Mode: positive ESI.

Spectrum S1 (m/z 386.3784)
strong (>30%): 369.352 [C27H45+ (NH3 lost)] 147.117 [C11H15+]
medium (5-30%): 161.133 [C12H17+] 109.102 [C8H13+] 370.356 95.086 [C7H11+] 59.061 135.117 [C10H15+] 81.071 [C6H9+] 175.149 [C13H19+] 83.086 [C6H11+] 149.133 [C11H17+] 69.071 [C5H9+] 121.102 [C9H13+] 107.086 [C8H11+] 71.086 [C5H11+] 119.086 [C9H11+] 97.102 [C7H13+] 91.932 105.070 [C8H9+] 133.102 [C10H13+] 243.211 [C18H27+] 123.117 [C9H15+] 67.055 [C5H7+] 93.070 [C7H9+] 233.227 [C17H29+] 111.117 [C8H15+] 215.180 [C16H23+] 189.164 [C14H21+] 203.179 [C15H23+] 57.071 [C4H9+]
weak (<5%): 163.149 [C12H19+] 85.102 [C6H13+] 162.136
ID: The ion is C27H48N+. Class: Steroids and steroid derivatives. Retention 17.4 min.

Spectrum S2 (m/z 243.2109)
strong (>30%): 243.211 [C18H27+ (precursor)] 147.117 [C11H15+ (C7H12 lost)]
medium (5-30%): 107.967 95.086 [C7H11+] 161.133 [C12H17+ (C6H10 lost)] 135.117 [C10H15+] 81.071 [C6H9+] 133.101 [C10H13+] 121.102 [C9H13+] 109.102 [C8H13+] 107.086 [C8H11+] 149.133 [C11H17+ (C7H10 lost)] 187.148 [C14H19+ (C4H8 lost)] 93.071 [C7H9+] 105.070 [C8H9+] 106.066 90.977 91.932 159.011 113.060 91.055 [C7H7+] 119.086 [C9H11+] 79.055 [C6H7+]
weak (<5%): 67.055 [C5H7+] 173.133 [C13H17+ (C5H10 lost)] 159.117 [C12H15+ (C6H12 lost)] 201.165 [C15H21+ (C3H6 lost)] 83.086 [C6H11+] 145.102 [C11H13+ (C7H14 lost)] 162.136 175.148 [C13H19+ (C5H8 lost)] 107.080 148.121 107.050 163.148 [C12H19+ (C6H8 lost)] 131.086 [C10H11+]
ID: The ion is C18H27+. Retention 17.4 min.
Candidates, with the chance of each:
CC12CC=C3C4=C(CCCC4)CCC3C1CCC2 as [M+H]+: 0.26
CC12CCC3C4CCCC=C4CCC3C1CCC2O as [M+H-H2O]+: 0.07
something else: 0.67

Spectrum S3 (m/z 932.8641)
strong (>30%): 633.583 [C41H77O4+] 95.086 [C7H11+] 81.071 [C6H9+] 659.598 [C43H79O4+] 83.086 [C6H11+] 69.071 [C5H9+] 67.055 [C5H7+] 605.549 631.565 [C41H75O4+] 577.520 [C37H69O4+] 109.102 [C8H13+] 97.102 [C7H13+] 71.086 [C5H11+]
medium (5-30%): 634.586 88.113 603.534 85.102 [C6H13+] 121.102 [C9H13+] 111.118 [C8H15+] 135.117 [C10H15+] 606.553 123.117 [C9H15+] 660.599 578.522 93.070 [C7H9+] 107.086 [C8H11+] 79.055 [C6H7+] 632.571
weak (<5%): 265.252 149.132 [C11H17+]
ID: The ion is C59H114NO6+. Class: Glycerolipids. Retention 17.4 min.

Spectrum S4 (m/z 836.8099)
strong (>30%): 563.541 [C37H71O3+] 71.086 [C5H11+] 537.526 [C35H69O3+] 85.102 [C6H13+]
medium (5-30%): 564.544 83.086 [C6H11+] 69.071 [C5H9+] 538.531 577.518 97.102 [C7H13+] 91.931 95.086 [C7H11+] 111.117 [C8H15+] 109.102 [C8H13+] 551.503 [C35H67O4+] 67.055 [C5H7+]
weak (<5%): 81.071 [C6H9+]
ID: Likely formula C53H102O5 ([M+NH4]+, ion C53H106NO5+). Class: Glycerolipids. Retention 17.3 min.

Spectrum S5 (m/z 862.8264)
strong (>30%): 563.541 [C37H71O3+] 69.071 [C5H9+] 589.557 [C39H73O3+] 83.086 [C6H11+] 71.086 [C5H11+] 97.102 [C7H13+]
medium (5-30%): 85.102 [C6H13+] 564.541 577.518 [C37H69O4+] 95.086 [C7H11+] 111.117 [C8H15+] 91.934 590.558 81.071 [C6H9+] 67.055 [C5H7+] 109.102 [C8H13+] 91.928 578.525 404.428 [C28H54N+] 121.102 [C9H13+]
weak (<5%): 73.029 [C3H5O2+] 135.117 [C10H15+] 499.533 353.228 93.071 [C7H9+]
ID: The ion is C55H108NO5+. Class: Glycerolipids. Retention 17.3 min.

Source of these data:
Organism or sample type: Homo sapiens
Instrument: Q-Exactive
Preparation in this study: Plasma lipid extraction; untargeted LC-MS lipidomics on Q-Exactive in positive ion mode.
Clinical group: normal control
Material: plasma
Method: positive mode LC-MS, Q-Exactive
Project: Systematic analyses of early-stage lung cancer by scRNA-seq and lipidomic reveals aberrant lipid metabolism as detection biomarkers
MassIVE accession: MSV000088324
